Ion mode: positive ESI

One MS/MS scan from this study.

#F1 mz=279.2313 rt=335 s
95.086	1.000 C7H11+
81.070	0.938 C6H9+
279.232	0.865 C18H31O2+ (precursor)
67.055	0.618 C5H7+
204.044	0.467
80.948	0.408
113.096	0.395 C7H13O+
109.101	0.385 C8H13+
99.080	0.329 C6H11O+
71.086	0.324 C5H11+
Annotation?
Best ion formula, uncertain: C18H31O2+. Confidence 0.86.
